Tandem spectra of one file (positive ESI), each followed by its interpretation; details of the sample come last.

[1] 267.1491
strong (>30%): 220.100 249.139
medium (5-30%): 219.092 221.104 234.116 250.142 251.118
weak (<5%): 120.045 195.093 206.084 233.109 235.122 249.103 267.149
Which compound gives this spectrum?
The ion is C17H19N2O+. Estimated probability 1.00. Elutes at 9.3 min.
Peaks: 267.149 C17H19N2O+ precursor; 251.118 C16H15N2O+ (loss of CH4); 249.139 C17H17N2+ (loss of H2O); 234.116 C16H14N2+•; 220.100 C15H12N2+•; 219.092 C15H11N2+ (loss of C2H8O); 120.045 C7H6NO+

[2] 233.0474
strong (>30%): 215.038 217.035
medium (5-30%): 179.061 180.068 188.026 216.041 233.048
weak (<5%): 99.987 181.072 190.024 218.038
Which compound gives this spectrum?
Ion C12H10ClN2O+, likely [M+H]+ of C12H9ClN2O; structure open. Estimated probability 0.99. Elutes at 9.4 min.
Peaks: 233.048 C12H10ClN2O+ precursor; 215.038 C12H8ClN2+ (loss of H2O); 188.026 C11H7ClN+ (loss of CH3NO); 180.068 C12H8N2+•; 179.061 C12H7N2+ (loss of H3ClO)
Candidates for C12H9ClN2O [M+H]+, with the chance of each: 6% OCc1nccc2c1[nH]c1ccc(Cl)cc12 (in silico); 5% OCc1nccc2c1[nH]c1c(Cl)cccc12 (in silico); 89% other

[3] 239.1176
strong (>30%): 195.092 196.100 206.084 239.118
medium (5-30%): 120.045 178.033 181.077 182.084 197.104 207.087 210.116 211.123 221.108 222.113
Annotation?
Ion C15H15N2O+, likely [M+H]+ of C15H14N2O; structure open. Estimated probability 0.93. Elutes at 9.5 min.
Peaks: 239.118 C15H15N2O+ precursor; 221.108 C15H13N2+ (loss of H2O); 211.123 C14H15N2+ (loss of CO); 210.116 C14H14N2+•; 206.084 C14H10N2+•; 196.100 C13H12N2+•; 195.092 C13H11N2+ (loss of C2H4O); 182.084 C12H10N2+•; 181.077 C12H9N2+ (loss of C3H6O); 120.045 C7H6NO+

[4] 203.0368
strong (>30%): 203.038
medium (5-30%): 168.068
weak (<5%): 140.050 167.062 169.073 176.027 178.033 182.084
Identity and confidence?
Ion C11H8ClN2+, likely [M+H]+ of C11H7ClN2; structure open. Estimated probability 0.94. Elutes at 9.5 min.
Peaks: 203.038 C11H8ClN2+ precursor; 176.027 C10H7ClN+ (loss of HCN); 168.068 C11H8N2+•; 140.050 C10H6N+ (loss of CH2ClN)

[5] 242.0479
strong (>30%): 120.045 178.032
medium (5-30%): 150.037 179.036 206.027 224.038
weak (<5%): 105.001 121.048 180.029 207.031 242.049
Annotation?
Ion C10H12NO4S+, likely [M+H]+ of C10H11NO4S; structure open. Estimated probability 0.97. Elutes at 9.6 min.
Peaks: 242.049 C10H12NO4S+ precursor; 224.038 C10H10NO3S+ (loss of H2O); 206.027 C10H8NO2S+ (loss of 2 H2O); 180.029 C8H6NO4+ (loss of C2H6S); 178.032 C9H8NOS+ (loss of CH2O2 + H2O); 150.037 C8H8NS+ (loss of C2H4O4); 120.045 C7H6NO+
Candidates for C10H11NO4S [M+H]+, with the chance of each: 8% O=C(O)c1ccccc1NC(CS)C(=O)O (in silico); 4% Oc1ccccc1C1=NC(O)(C(O)O)CS1 (in silico); 88% other

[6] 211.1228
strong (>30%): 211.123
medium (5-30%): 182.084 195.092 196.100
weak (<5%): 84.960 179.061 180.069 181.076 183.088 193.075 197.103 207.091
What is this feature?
Ion C14H15N2+, likely [M+H]+ of C14H14N2; structure open. Estimated probability 0.98. Elutes at 9.6 min.
Peaks: 211.123 C14H15N2+ precursor; 196.100 C13H12N2+•; 195.092 C13H11N2+ (loss of CH4); 182.084 C12H10N2+•; 181.076 C12H9N2+ (loss of C2H6)
Candidates for C14H14N2 [M+H]+, with the chance of each: 7% 3-Amino-9-ethylcarbazole, CCn1c2ccccc2c2cc(N)ccc21; 4% 1-ethyl-5,10-dihydrophenazine, CCc1cccc2c1Nc1ccccc1N2; 3% 9-ethyl-1-methyl-9H-pyrido[3,4-b]indole, CCn1c2ccccc2c2ccnc(C)c21; 86% other

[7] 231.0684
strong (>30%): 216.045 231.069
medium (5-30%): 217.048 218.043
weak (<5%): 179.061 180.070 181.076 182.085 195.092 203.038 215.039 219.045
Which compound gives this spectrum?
Ion C13H12ClN2+, likely [M+H]+ of C13H11ClN2; structure open. Estimated probability 0.96. Elutes at 9.7 min.
Peaks: 231.069 C13H12ClN2+ precursor; 216.045 C12H9ClN2+•; 181.076 C12H9N2+ (loss of CH3Cl)
Candidates for C13H11ClN2 [M+H]+, with the chance of each: 10% CCc1nccc2c1[nH]c1ccc(Cl)cc12 (in silico); 8% 3-chloro-1-ethyl-9H-pyrido[3,4-b]indole, CCc1nc(Cl)cc2c1[nH]c1ccccc12; 82% other

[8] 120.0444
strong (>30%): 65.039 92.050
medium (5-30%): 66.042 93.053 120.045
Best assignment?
The ion is C7H6NO+. Possibly formed in the source. Estimated probability 1.00. Elutes at 9.7 min.
Peaks: 120.045 C7H6NO+ precursor; 92.050 C6H6N+ (loss of CO); 65.039 C5H5+ (loss of C2HNO)

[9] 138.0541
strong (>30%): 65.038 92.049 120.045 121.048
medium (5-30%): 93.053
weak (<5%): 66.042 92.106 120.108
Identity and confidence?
The ion is C7H8NO2+. Estimated probability 1.00. Elutes at 9.8 min.
Peaks: 120.045 C7H6NO+ (loss of H2O); 92.049 C6H6N+ (loss of CH2O2); 65.038 C5H5+ (loss of C2H3NO2)

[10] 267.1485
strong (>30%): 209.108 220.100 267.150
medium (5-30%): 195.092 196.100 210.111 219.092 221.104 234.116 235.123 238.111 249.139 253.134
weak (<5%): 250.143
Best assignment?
The ion is C17H19N2O+. Estimated probability 1.00. Elutes at 10.0 min.
Peaks: 267.150 C17H19N2O+ precursor; 253.134 C16H17N2O+ (loss of CH2); 249.139 C17H17N2+ (loss of H2O); 235.123 C16H15N2+ (loss of CH4O); 234.116 C16H14N2+•; 220.100 C15H12N2+•; 219.092 C15H11N2+ (loss of C2H8O); 209.108 C14H13N2+ (loss of C3H6O); 196.100 C13H12N2+•; 195.092 C13H11N2+ (loss of C4H8O)

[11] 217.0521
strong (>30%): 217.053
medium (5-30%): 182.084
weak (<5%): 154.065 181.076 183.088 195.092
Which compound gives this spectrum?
Ion C12H10ClN2+, likely [M+H]+ of C12H9ClN2; structure open. Estimated probability 0.93. Elutes at 10.0 min.
Peaks: 217.053 C12H10ClN2+ precursor; 182.084 C12H10N2+•; 181.076 C12H9N2+ (loss of HCl)
Candidates for C12H9ClN2 [M+H]+, with the chance of each: 16% 6-chloro-1-methyl-9H-pyrido[3,4-b]indole, Cc1nccc2c1[nH]c1ccc(Cl)cc12; 11% ClCc1nccc2c1[nH]c1ccccc12 (in silico); 8% 7-chloro-1-methyl-9H-pyrido[3,4-b]indole, Cc1nccc2c1[nH]c1cc(Cl)ccc12; 3% 3-chloro-1-methyl-9H-pyrido[3,4-b]indole, Cc1nc(Cl)cc2c1[nH]c1ccccc12; 62% other

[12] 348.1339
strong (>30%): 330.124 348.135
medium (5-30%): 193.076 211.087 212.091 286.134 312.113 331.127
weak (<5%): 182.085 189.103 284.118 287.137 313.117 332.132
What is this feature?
Ion C20H18N3O3+, likely [M+H]+ of C20H17N3O3; structure open. Estimated probability 0.86. Elutes at 10.0 min.
Peaks: 348.135 C20H18N3O3+ precursor; 330.124 C20H16N3O2+ (loss of H2O); 312.113 C20H14N3O+ (loss of 2 H2O); 286.134 C19H16N3+ (loss of CH2O3); 284.118 C19H14N3+ (loss of CH2O2 + H2O); 211.087 C13H11N2O+; 193.076 C13H9N2+

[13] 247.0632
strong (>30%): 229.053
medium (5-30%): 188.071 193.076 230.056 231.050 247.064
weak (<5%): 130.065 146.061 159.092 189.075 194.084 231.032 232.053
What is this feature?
Ion C13H12ClN2O+, likely [M+H]+ of C13H11ClN2O; structure open. Estimated probability 0.97. Elutes at 10.1 min.
Peaks: 247.064 C13H12ClN2O+ precursor; 231.032 C12H8ClN2O+ (loss of CH4); 229.053 C13H10ClN2+ (loss of H2O); 193.076 C13H9N2+ (loss of H3ClO)

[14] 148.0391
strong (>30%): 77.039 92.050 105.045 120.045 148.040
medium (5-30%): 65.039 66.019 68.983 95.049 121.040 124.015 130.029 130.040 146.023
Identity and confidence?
Ion C8H6NO2+, likely [M+H]+ of C8H5NO2; structure open. Estimated probability 0.91. Elutes at 10.2 min.
Peaks: 148.040 C8H6NO2+ precursor; 120.045 C7H6NO+ (loss of CO); 92.050 C6H6N+ (loss of C2O2); 77.039 C6H5+ (loss of C2HNO2); 65.039 C5H5+ (loss of C3HNO2)
Candidates for C8H5NO2 [M+H]+, with the chance of each: 15% Isatin, O=C1C(O)=Nc2ccccc21; 3% 2-isocyanatobenzaldehyde, O=C=Nc1ccccc1C=O; 82% other

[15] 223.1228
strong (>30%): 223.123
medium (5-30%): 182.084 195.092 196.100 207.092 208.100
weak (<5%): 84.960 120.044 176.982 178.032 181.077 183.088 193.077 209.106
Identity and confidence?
The ion is C15H15N2+. Estimated probability 0.99. Elutes at 10.3 min.
Peaks: 223.123 C15H15N2+ precursor; 208.100 C14H12N2+•; 207.092 C14H11N2+ (loss of CH4); 196.100 C13H12N2+•; 195.092 C13H11N2+ (loss of C2H4); 193.077 C13H9N2+ (loss of C2H6); 182.084 C12H10N2+•; 181.077 C12H9N2+ (loss of C3H6)

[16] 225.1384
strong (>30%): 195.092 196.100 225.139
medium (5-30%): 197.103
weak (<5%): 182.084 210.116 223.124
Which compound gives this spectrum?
Ion C15H17N2+, likely [M+H]+ of C15H16N2; structure open. Estimated probability 0.96. Elutes at 10.6 min.
Peaks: 225.139 C15H17N2+ precursor; 196.100 C13H12N2+•; 195.092 C13H11N2+ (loss of C2H6)

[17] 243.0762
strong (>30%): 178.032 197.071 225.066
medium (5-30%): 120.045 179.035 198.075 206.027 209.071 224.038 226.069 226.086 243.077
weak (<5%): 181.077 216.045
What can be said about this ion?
Ion C13H11N2O3+, likely [M+H]+ of C13H10N2O3; structure open. Estimated probability 0.97. Elutes at 10.7 min.
Peaks: 243.077 C13H11N2O3+ precursor; 225.066 C13H9N2O2+ (loss of H2O); 197.071 C12H9N2O+ (loss of CH2O2); 181.077 C12H9N2+ (loss of CH2O3); 120.045 C7H6NO+

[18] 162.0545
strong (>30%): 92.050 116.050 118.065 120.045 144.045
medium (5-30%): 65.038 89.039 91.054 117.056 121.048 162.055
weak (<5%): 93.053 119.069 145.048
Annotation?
Level 3: related to the [M+H-H2O]+ ion of Indolelactic acid, O=C(O)C(O)Cc1c[nH]c2ccccc12, with -C2H2 (-26.0157 Da). Ion formula C9H8NO2+. The scaffold is a hypothesis. Elutes at 10.9 min.
Peaks: 162.055 C9H8NO2+ precursor; 144.045 C9H6NO+ (loss of H2O); 120.045 C7H6NO+ (loss of C2H2O); 118.065 C8H8N+ (loss of CO2); 116.050 C8H6N+ (loss of CH2O2); 92.050 C6H6N+ (loss of C3H2O2); 91.054 C7H7+ (loss of C2HNO2); 89.039 C7H5+ (loss of C2H3NO2); 65.038 C5H5+ (loss of C4H3NO2)

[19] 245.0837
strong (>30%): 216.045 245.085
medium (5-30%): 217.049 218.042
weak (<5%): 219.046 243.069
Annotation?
Ion C14H14ClN2+, likely [M+H]+ of C14H13ClN2; structure open. Class: Harmala alkaloids. Estimated probability 0.99. Elutes at 11.0 min.
Peaks: 245.085 C14H14ClN2+ precursor; 216.045 C12H9ClN2+•
Candidates for C14H13ClN2 [M+H]+, with the chance of each: 19% CCCc1nccc2c1[nH]c1ccc(Cl)cc12 (in silico); 7% 3-chloro-1-propyl-9H-pyrido[3,4-b]indole, CCCc1nc(Cl)cc2c1[nH]c1ccccc12; 74% other

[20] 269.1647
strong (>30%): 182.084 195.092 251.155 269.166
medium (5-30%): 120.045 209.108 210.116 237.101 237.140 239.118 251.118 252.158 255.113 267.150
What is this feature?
Ion C17H21N2O+, likely [M+H]+ of C17H20N2O; structure open. Estimated probability 0.81. Elutes at 11.2 min.
Peaks: 269.166 C17H21N2O+ precursor; 251.155 C17H19N2+ (loss of H2O); 239.118 C15H15N2O+ (loss of C2H6); 237.140 C16H17N2+ (loss of CH4O); 209.108 C14H13N2+ (loss of C3H8O); 195.092 C13H11N2+ (loss of C4H10O); 182.084 C12H10N2+•; 120.045 C7H6NO+

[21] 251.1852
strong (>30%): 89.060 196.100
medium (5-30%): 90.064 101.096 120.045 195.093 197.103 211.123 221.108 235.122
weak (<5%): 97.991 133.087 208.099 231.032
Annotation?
Ion C12H27O5+, likely [M+H]+ of C12H26O5; structure open. Estimated probability 0.99. Elutes at 11.5 min.
Peaks: 133.087 C6H13O3+; 101.096 C6H13O+; 89.060 C4H9O2+

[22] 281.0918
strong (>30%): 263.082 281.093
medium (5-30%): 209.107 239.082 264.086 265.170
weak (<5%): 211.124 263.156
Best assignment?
Ion C16H13N2O3+, likely [M+H]+ of C16H12N2O3; structure open. Estimated probability 0.97. Elutes at 11.6 min.
Peaks: 281.093 C16H13N2O3+ precursor; 263.082 C16H11N2O2+ (loss of H2O); 239.082 C14H11N2O2+ (loss of C2H2O); 209.107 C14H13N2+ (loss of C2O3)

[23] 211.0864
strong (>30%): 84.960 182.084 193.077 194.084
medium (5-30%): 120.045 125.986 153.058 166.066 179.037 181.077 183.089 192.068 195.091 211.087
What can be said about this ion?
Ion C13H11N2O+, likely [M+H]+ of C13H10N2O; structure open. Estimated probability 0.98. Elutes at 11.7 min.
Peaks: 211.087 C13H11N2O+ precursor; 194.084 C13H10N2+•; 193.077 C13H9N2+ (loss of H2O); 192.068 C13H8N2+•; 182.084 C12H10N2+•; 181.077 C12H9N2+ (loss of CH2O); 166.066 C12H8N+ (loss of CH3NO); 153.058 C11H7N+•; 120.045 C7H6NO+ (loss of C6H5N)

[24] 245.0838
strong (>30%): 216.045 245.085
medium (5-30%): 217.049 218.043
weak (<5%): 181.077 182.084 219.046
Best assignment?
Ion C14H14ClN2+, likely [M+H]+ of C14H13ClN2; structure open. Class: Harmala alkaloids. Estimated probability 0.99. Elutes at 11.8 min.
Peaks: 245.085 C14H14ClN2+ precursor; 216.045 C12H9ClN2+•; 181.077 C12H9N2+ (loss of C2H5Cl)
Candidates for C14H13ClN2 [M+H]+, with the chance of each: 19% CCCc1nccc2c1[nH]c1ccc(Cl)cc12 (in silico); 7% 3-chloro-1-propyl-9H-pyrido[3,4-b]indole, CCCc1nc(Cl)cc2c1[nH]c1ccccc12; 74% other

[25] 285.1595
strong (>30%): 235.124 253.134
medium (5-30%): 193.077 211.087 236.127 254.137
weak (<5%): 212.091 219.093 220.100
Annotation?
Ion C17H21N2O2+, likely [M+H]+ of C17H20N2O2; structure open. Estimated probability 0.86. Elutes at 11.9 min.
Peaks: 253.134 C16H17N2O+ (loss of CH4O); 235.124 C16H15N2+ (loss of CH6O2); 211.087 C13H11N2O+ (loss of C4H10O)

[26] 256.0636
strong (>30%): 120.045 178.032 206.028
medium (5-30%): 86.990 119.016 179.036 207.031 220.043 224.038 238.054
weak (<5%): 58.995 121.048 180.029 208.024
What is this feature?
Ion C11H14NO4S+, likely [M+H]+ of C11H13NO4S; structure open. Estimated probability 0.97. Elutes at 12.0 min.
Peaks: 238.054 C11H12NO3S+ (loss of H2O); 224.038 C10H10NO3S+ (loss of CH4O); 220.043 C11H10NO2S+ (loss of 2 H2O); 206.028 C10H8NO2S+ (loss of CH6O2); 180.029 C8H6NO4+ (loss of C3H8S); 178.032 C9H8NOS+ (loss of C2H6O3); 120.045 C7H6NO+; 119.016 C4H7O2S+; 86.990 C3H3OS+; 58.995 C2H3S+

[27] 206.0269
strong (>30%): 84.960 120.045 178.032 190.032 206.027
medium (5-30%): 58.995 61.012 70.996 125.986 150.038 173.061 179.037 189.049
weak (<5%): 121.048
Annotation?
The ion is C10H8NO2S+. Possibly formed in the source. Estimated probability 0.98. Elutes at 12.1 min.
Peaks: 206.027 C10H8NO2S+ precursor; 178.032 C9H8NOS+ (loss of CO); 150.038 C8H8NS+ (loss of C2O2); 120.045 C7H6NO+ (loss of C3H2OS); 70.996 C3H3S+; 58.995 C2H3S+

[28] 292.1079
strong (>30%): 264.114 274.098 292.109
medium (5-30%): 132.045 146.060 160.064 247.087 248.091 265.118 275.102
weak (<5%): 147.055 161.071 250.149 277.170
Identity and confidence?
Ion C17H14N3O2+, likely [M+H]+ of C17H13N3O2; structure open. Estimated probability 0.95. Elutes at 12.4 min.
Peaks: 292.109 C17H14N3O2+ precursor; 274.098 C17H12N3O+ (loss of H2O); 264.114 C16H14N3O+ (loss of CO); 247.087 C16H11N2O+ (loss of CH3NO); 160.064 C9H8N2O+•; 146.060 C9H8NO+; 132.045 C8H6NO+
Candidates for C17H13N3O2 [M+H]+, with the chance of each: 16% O=C1Nc2ccccc2C1Cc1nc2ccccc2c(=O)[nH]1 (in silico); 5% O=c1c2ccccc2nc2n1C1Nc3ccccc3C1(O)C2; 79% other

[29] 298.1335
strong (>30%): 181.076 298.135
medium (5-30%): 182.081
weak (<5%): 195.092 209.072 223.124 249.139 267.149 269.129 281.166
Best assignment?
Ion C20H16N3+, likely [M+H]+ of C20H15N3; structure open. Estimated probability 0.91. Elutes at 12.5 min.
Peaks: 298.135 C20H16N3+ precursor; 181.076 C12H9N2+
Candidates for C20H15N3 [M+H]+, with the chance of each: 39% 1-(1H-indol-3-ylmethyl)-9H-pyrido[3,4-b]indole, c1ccc2c(Cc3nccc4c3[nH]c3ccccc34)c[nH]c2c1; 3% 3-[5-(1H-indol-3-yl)-1H-pyrrol-2-yl]-1H-indole, c1ccc2c(-c3ccc(-c4c[nH]c5ccccc45)[nH]3)c[nH]c2c1; 58% other

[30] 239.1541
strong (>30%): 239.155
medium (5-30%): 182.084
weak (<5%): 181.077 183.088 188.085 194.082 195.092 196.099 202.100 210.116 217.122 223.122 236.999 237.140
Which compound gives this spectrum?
The ion is C16H19N2+. Estimated probability 1.00. Elutes at 12.7 min.
Peaks: 239.155 C16H19N2+ precursor; 223.122 C15H15N2+ (loss of CH4); 195.092 C13H11N2+ (loss of C3H8); 182.084 C12H10N2+•; 181.077 C12H9N2+ (loss of C4H10)

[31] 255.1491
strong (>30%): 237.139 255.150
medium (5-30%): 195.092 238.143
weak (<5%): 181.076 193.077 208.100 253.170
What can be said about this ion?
Ion C16H19N2O+, likely [M+H]+ of C16H18N2O; structure open. Estimated probability 0.96. Elutes at 12.8 min.
Peaks: 255.150 C16H19N2O+ precursor; 237.139 C16H17N2+ (loss of H2O); 195.092 C13H11N2+ (loss of C3H8O); 181.076 C12H9N2+ (loss of C4H10O)

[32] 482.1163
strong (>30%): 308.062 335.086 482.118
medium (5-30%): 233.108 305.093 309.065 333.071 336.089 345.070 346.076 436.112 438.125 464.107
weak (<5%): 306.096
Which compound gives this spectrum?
Ion C27H20N3O4S+, likely [M+H]+ of C27H19N3O4S; structure open. Estimated probability 0.94. Elutes at 12.8 min.
Peaks: 482.118 C27H20N3O4S+ precursor; 464.107 C27H18N3O3S+ (loss of H2O); 436.112 C26H18N3O2S+ (loss of CH2O2); 346.076 C20H14N2O2S+•; 345.070 C20H13N2O2S+; 335.086 C19H15N2O2S+; 333.071 C19H13N2O2S+; 305.093 C18H13N2O3+; 233.108 C16H13N2+

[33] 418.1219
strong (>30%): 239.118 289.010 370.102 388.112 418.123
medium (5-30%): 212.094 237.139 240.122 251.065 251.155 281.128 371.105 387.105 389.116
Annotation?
Ion C20H21FN3O4S+; neutral C20H20FN3O4S, RDBE 12; structure open. Elutes at 13.1 min.
Peaks: 418.123 C20H21FN3O4S+ precursor; 388.112 C19H19FN3O3S+ (loss of CH2O); 387.105 C19H18FN3O3S+•; 370.102 C19H17FN3O2S+ (loss of CH4O2); 281.128 C17H17N2O2+; 239.118 C15H15N2O+; 237.139 C16H17N2+; 212.094 C13H12N2O+•

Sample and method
Species: Pseudomonas protegens
Acquired on: maXis
Study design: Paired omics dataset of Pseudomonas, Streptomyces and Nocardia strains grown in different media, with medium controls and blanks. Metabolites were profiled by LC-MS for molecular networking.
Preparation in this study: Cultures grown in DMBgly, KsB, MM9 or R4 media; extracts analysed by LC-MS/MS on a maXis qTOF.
Strain: Pf5
Medium: DMBgly
Title: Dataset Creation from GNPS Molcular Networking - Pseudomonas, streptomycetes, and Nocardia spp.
